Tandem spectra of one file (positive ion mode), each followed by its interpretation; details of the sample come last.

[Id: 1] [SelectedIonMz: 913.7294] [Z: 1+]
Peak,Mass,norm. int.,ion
1,177.160,0.106,
2,191.179,1.000,C14H23+
3,203.180,0.578,C15H23+
4,205.196,0.130,C15H25+
5,249.185,0.264,C16H25O2+
6,393.357,0.106,
7,411.359,0.630,C29H47O+
8,412.365,0.190,
9,439.355,0.667,C30H47O2+
10,440.356,0.188,
//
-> Ion formula C60H97O6+; adduct and structure open. Estimated probability 0.96. Elutes at 7.2 min.

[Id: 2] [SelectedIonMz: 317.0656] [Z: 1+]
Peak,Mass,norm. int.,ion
1,153.023,0.087,
2,204.040,0.159,
3,274.043,0.134,
4,285.039,0.113,C15H9O6+ (loss of CH4O)
5,286.035,0.084,
6,298.274,0.161,
7,301.033,0.240,C15H9O7+ (loss of CH4)
8,302.042,1.000,
9,303.045,0.225,
10,317.065,0.616,C16H13O7+ (precursor)
//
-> Ion formula C16H13O7+; adduct and structure open. Class: Flavonoids. Estimated probability 1.00. Elutes at 4.0 min.

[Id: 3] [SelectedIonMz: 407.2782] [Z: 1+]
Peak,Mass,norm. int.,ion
1,107.087,0.397,C8H11+
2,119.086,0.406,C9H11+
3,159.115,0.355,
4,161.132,0.552,C12H17+
5,203.145,0.361,
6,211.147,0.398,C16H19+ (loss of C8H20O5)
7,221.152,1.000,C14H21O2+ (loss of C10H18O3)
8,247.172,0.516,
9,335.234,0.431,C24H31O+ (loss of H8O4)
10,353.247,0.923,C24H33O2+ (loss of 3 H2O)
//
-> Ion formula C24H39O5+; adduct and structure open. Class: Steroids and steroid derivatives. Estimated probability 1.00. Elutes at 5.4 min.

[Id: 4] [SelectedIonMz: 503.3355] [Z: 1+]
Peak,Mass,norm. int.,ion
1,159.114,0.216,
2,161.135,0.195,
3,173.134,0.253,C13H17+
4,175.148,0.174,C13H19+
5,177.162,0.276,C13H21+
6,187.148,0.815,C14H19+
7,189.165,0.639,C14H21+
8,205.158,1.000,C14H21O+
9,219.134,0.188,
10,233.156,0.361,
//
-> Ion formula C30H47O6+; adduct and structure open. Another ion of the same compound would help confirm this. Estimated probability 0.92. Elutes at 4.8 min.

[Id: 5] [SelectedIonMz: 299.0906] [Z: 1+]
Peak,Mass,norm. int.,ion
1,121.097,0.016,
2,181.050,0.013,C9H9O4+ (loss of C8H6O)
3,229.049,0.011,C13H9O4+ (loss of C4H6O)
4,255.073,0.019,
5,256.074,0.033,
6,283.061,0.073,C16H11O5+ (loss of CH4)
7,284.066,0.243,
8,285.070,0.044,
9,297.077,0.013,
10,299.091,1.000,C17H15O5+ (precursor)
//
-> C17H15O5+; most likely C17H14O5 as [M+H]+. No structure assigned. Class: Flavonoids. Estimated probability 0.91. Elutes at 5.0 min.

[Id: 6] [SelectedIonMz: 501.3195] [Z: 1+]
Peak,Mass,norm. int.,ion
1,107.087,0.437,C8H11+
2,121.101,0.442,C9H13+
3,159.116,0.753,C12H15+
4,161.134,0.474,C12H17+
5,173.134,1.000,C13H17+
6,175.148,0.483,C13H19+
7,185.132,0.394,C14H17+
8,187.145,0.458,
9,199.145,0.492,
10,201.163,0.600,C15H21+
//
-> Ion formula C30H45O6+; adduct and structure open. Estimated probability 0.95. Elutes at 4.1 min.

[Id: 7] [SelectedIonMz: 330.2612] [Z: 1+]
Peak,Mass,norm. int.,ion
1,276.229,0.121,
2,277.237,0.029,
3,292.221,0.022,
4,294.242,1.000,C18H32NO2+ (loss of 2 H2O)
5,295.244,0.179,
6,310.237,0.121,
7,312.253,0.678,C18H34NO3+ (loss of H2O)
8,313.256,0.126,
9,328.248,0.078,
10,330.261,0.766,C18H36NO4+ (precursor)
//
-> C18H36NO4+; most likely C18H35NO4 as [M+H]+. No structure assigned. Estimated probability 0.96. Elutes at 3.2 min.

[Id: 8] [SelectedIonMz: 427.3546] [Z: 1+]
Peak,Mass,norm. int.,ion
1,137.098,0.080,
2,149.095,0.094,C10H13O+
3,163.112,0.079,C11H15O+
4,165.092,1.000,C10H13O2+
5,177.091,0.143,C11H13O2+
6,191.106,0.133,C12H15O2+
7,201.127,0.118,C14H17O+
8,203.106,0.164,C13H15O2+
9,205.122,0.096,C13H17O2+
10,219.138,0.079,C14H19O2+
//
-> Ion formula C29H47O2+; adduct and structure open. Class: Prenol lipids. Estimated probability 0.94. Elutes at 7.5 min.
Candidates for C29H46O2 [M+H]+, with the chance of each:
- CC(C)=CCCC(C)=CCCC(C)CCCC1(C)CCc2c(C)c(O)c(C)c(C)c2O1, p=48%
- none of these, p=52%

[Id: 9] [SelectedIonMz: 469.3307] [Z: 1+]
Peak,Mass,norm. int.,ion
1,161.131,0.476,C12H17+
2,173.134,0.942,
3,175.145,0.600,
4,187.147,0.713,C14H19+
5,189.163,0.599,C14H21+
6,201.167,0.859,
7,203.178,1.000,C15H23+
8,205.156,0.578,C14H21O+
9,219.139,0.687,C14H19O2+
10,233.152,0.569,C15H21O2+
//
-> Ion formula C30H45O4+; adduct and structure open. Class: Prenol lipids. Estimated probability 1.00. Elutes at 5.3 min.

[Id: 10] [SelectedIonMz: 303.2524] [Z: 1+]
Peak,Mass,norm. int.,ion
1,95.085,1.000,C7H11+
2,109.101,0.637,C8H13+ (loss of C9H22O4)
3,119.085,0.530,C9H11+ (loss of C8H24O4)
4,121.101,0.698,C9H13+ (loss of C8H22O4)
5,133.102,0.764,C10H13+ (loss of C7H22O4)
6,135.116,0.811,C10H15+ (loss of C7H20O4)
7,149.130,0.518,
8,161.133,0.538,C12H17+ (loss of C5H18O4)
9,217.194,0.927,C16H25+ (loss of CH10O4)
10,235.206,0.833,C16H27O+ (loss of CH8O3)
//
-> C17H35O4+; most likely C17H34O4 as [M+H]+. No structure assigned. Class: Fatty Acyls. Estimated probability 0.90. Elutes at 5.3 min.
Candidates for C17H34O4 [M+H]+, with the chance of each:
- methyl 10,16-dihydroxyhexadecanoate, COC(=O)CCCCCCCCC(O)CCCCCCO, p=28%
- methyl 9,16-dihydroxyhexadecanoate, COC(=O)CCCCCCCC(O)CCCCCCCO, p=14%
- methyl 7,16-dihydroxyhexadecanoate, COC(=O)CCCCCC(O)CCCCCCCCCO, p=4%
- methyl 8,16-dihydroxyhexadecanoate, COC(=O)CCCCCCC(O)CCCCCCCCO, p=3%
- none of these, p=51%

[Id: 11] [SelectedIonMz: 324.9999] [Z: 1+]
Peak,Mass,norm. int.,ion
1,155.048,0.294,C11H7O+ (loss of C2H2O7S)
2,173.060,0.122,C11H9O2+ (loss of C2O6S)
3,183.044,0.456,C12H7O2+ (loss of CH2O6S)
4,187.039,0.172,C11H7O3+ (loss of C2H2O5S)
5,188.048,0.075,
6,199.042,0.124,
7,201.054,0.137,C12H9O3+ (loss of CO5S)
8,227.034,0.113,C13H7O4+ (loss of H2O4S)
9,245.043,1.000,C13H9O5+ (loss of SO3)
10,246.048,0.139,
//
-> C13H9O8S+; most likely C13H8O8S as [M+H]+. No structure assigned. Estimated probability 0.93. Elutes at 3.5 min.
Candidates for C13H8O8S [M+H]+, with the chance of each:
- Urolithin c 3-sulfate, O=c1oc2cc(OS(=O)(=O)O)ccc2c2cc(O)c(O)cc12, p=14%
- O=c1oc2cc(O)ccc2c2cc(O)c(OS(=O)(=O)O)cc12 (in silico), p=3%
- none of these, p=83%

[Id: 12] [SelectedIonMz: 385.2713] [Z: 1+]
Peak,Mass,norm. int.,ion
1,157.104,0.504,
2,159.118,0.439,
3,183.115,0.458,
4,197.133,0.920,C15H17+ (loss of C10H20O3)
5,211.146,0.481,C16H19+ (loss of C9H18O3)
6,225.163,0.432,C17H21+ (loss of C8H16O3)
7,317.226,0.453,C24H29+ (loss of CH8O3)
8,335.235,0.843,C24H31O+ (loss of CH6O2)
9,367.262,1.000,C25H35O2+ (loss of H2O)
10,368.264,0.419,
//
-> Ion formula C25H37O3+; adduct and structure open. Class: Steroids and steroid derivatives. Estimated probability 1.00. Elutes at 5.3 min.

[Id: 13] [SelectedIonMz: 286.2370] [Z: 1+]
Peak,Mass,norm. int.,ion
1,107.086,0.038,
2,109.101,0.062,C8H13+ (loss of C8H19NO3)
3,135.113,0.038,
4,167.034,0.113,
5,168.103,0.039,
6,250.215,0.316,C16H28NO+ (loss of 2 H2O)
7,251.214,0.038,
8,268.228,1.000,C16H30NO2+ (loss of H2O)
9,269.226,0.213,
10,286.235,0.536,C16H32NO3+ (precursor)
//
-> C16H32NO3+; most likely C16H31NO3 as [M+H]+. No structure assigned. Estimated probability 0.92. Elutes at 3.5 min.
Candidates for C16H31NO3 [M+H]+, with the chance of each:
- CC1NC(CCCCCCCCCC(=O)O)CCC1O (in silico), p=14%
- none of these, p=86%

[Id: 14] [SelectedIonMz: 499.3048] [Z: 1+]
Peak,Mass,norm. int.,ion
1,133.100,0.536,C10H13+
2,145.103,0.522,
3,159.118,0.831,
4,161.133,0.447,C12H17+
5,171.117,0.385,C13H15+
6,173.133,1.000,C13H17+
7,175.147,0.700,C13H19+
8,185.134,0.613,C14H17+
9,187.149,0.647,C14H19+
10,199.147,0.503,C15H19+
//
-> Ion formula C30H43O6+; adduct and structure open. Estimated probability 1.00. Elutes at 4.3 min.

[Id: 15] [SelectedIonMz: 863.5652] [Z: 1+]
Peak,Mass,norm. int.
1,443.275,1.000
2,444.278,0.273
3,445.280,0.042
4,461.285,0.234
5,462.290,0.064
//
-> Ion formula C50H80NaO10+; adduct and structure open. Class: Steroids and steroid derivatives. Estimated probability 0.92. Elutes at 5.3 min.

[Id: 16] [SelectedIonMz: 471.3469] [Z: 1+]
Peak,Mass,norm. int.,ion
1,133.102,0.540,C10H13+
2,147.116,0.519,C11H15+
3,161.134,0.571,
4,163.149,0.508,C12H19+
5,177.165,0.498,C13H21+
6,187.147,0.589,C14H19+
7,189.162,0.582,C14H21+
8,201.165,0.994,C15H21+
9,203.179,0.804,C15H23+
10,205.158,1.000,C14H21O+
//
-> Ion formula C30H47O4+; adduct and structure open. Class: Prenol lipids. Estimated probability 1.00. Elutes at 5.7 min.

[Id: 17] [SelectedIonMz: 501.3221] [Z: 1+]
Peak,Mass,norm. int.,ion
1,159.118,0.414,C12H15+
2,161.133,0.299,C12H17+
3,173.133,0.716,C13H17+
4,175.149,0.722,C13H19+
5,187.147,1.000,C14H19+
6,205.161,0.308,
7,221.154,0.416,C14H21O2+
8,233.151,0.425,
9,391.299,0.276,C28H39O+ (loss of C2H6O5)
10,409.307,0.520,C28H41O2+ (loss of C2H4O4)
//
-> Ion formula C30H45O6+; adduct and structure open. Estimated probability 1.00. Elutes at 5.7 min.

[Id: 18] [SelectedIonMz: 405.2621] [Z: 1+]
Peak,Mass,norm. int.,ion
1,197.131,0.182,C15H17+
2,209.134,0.265,C16H17+ (loss of C8H20O5)
3,223.149,0.242,
4,227.142,0.252,C16H19O+ (loss of C8H18O4)
5,243.138,0.196,C16H19O2+ (loss of C8H18O3)
6,333.218,0.512,C24H29O+ (loss of H8O4)
7,351.230,1.000,C24H31O2+ (loss of 3 H2O)
8,352.234,0.230,
9,369.239,0.825,C24H33O3+ (loss of 2 H2O)
10,370.246,0.232,
//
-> C24H37O5+; most likely C24H36O5 as [M+H]+. No structure assigned. Class: Steroids and steroid derivatives. Estimated probability 0.81. Elutes at 4.2 min.
Candidates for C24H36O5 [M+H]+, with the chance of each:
- 12alpha-hydroxy-3,7-diketocholanic acid, CC(CCC(=O)O)C1CCC2C3C(=O)CC4CC(=O)CCC4(C)C3CC(O)C12C, p=15%
- 3alpha,12alpha-Dihydroxy-6-oxo-5beta-chol-7-en-24-oic Acid, CC(CCC(=O)O)C1CCC2C3=CC(=O)C4CC(O)CCC4(C)C3CC(O)C21C, p=9%
- 6,7-diketolithocholic acid, CC(CCC(=O)O)C1CCC2C3C(=O)C(=O)C4CC(O)CCC4(C)C3CCC12C, p=4%
- 3alpha-Hydroxy-1,7-dioxo-5beta-cholan-24-oic Acid, CC(CCC(=O)O)C1CCC2C3C(=O)CC4CC(O)CC(=O)C4(C)C3CCC12C, p=4%
- 2beta,3beta-Dihydroxy-6-oxo-5alpha-chol-7-en-24-oic acid, CC(CCC(=O)O)C1CCC2C3=CC(=O)C4CC(O)C(O)CC4(C)C3CCC21C, p=3%
- none of these, p=65%

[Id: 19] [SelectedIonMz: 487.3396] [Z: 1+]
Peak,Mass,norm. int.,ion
1,159.116,0.486,C12H15+
2,161.132,0.453,C12H17+
3,163.148,0.468,C12H19+
4,173.132,0.951,C13H17+
5,175.146,0.438,
6,187.147,1.000,C14H19+
7,189.165,0.684,C14H21+
8,205.159,0.470,C14H21O+
9,233.152,0.533,C15H21O2+
10,423.326,0.511,C29H43O2+ (loss of CH2O2 + H2O)
//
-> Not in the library, but it fragments like Platanic acid (CC(=O)C1CCC2(C(=O)O)CCC3(C)C(CCC4C5(C)CCC(O)C(C)(C)C5CCC43C)C12) offset by +27.9949 = +CO. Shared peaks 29, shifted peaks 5. Formula C30H46O5, [M+H]+. The scaffold is a hypothesis. Elutes at 5.2 min.

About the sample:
Source given for the study: animalia
Instrument: maXis
Preparation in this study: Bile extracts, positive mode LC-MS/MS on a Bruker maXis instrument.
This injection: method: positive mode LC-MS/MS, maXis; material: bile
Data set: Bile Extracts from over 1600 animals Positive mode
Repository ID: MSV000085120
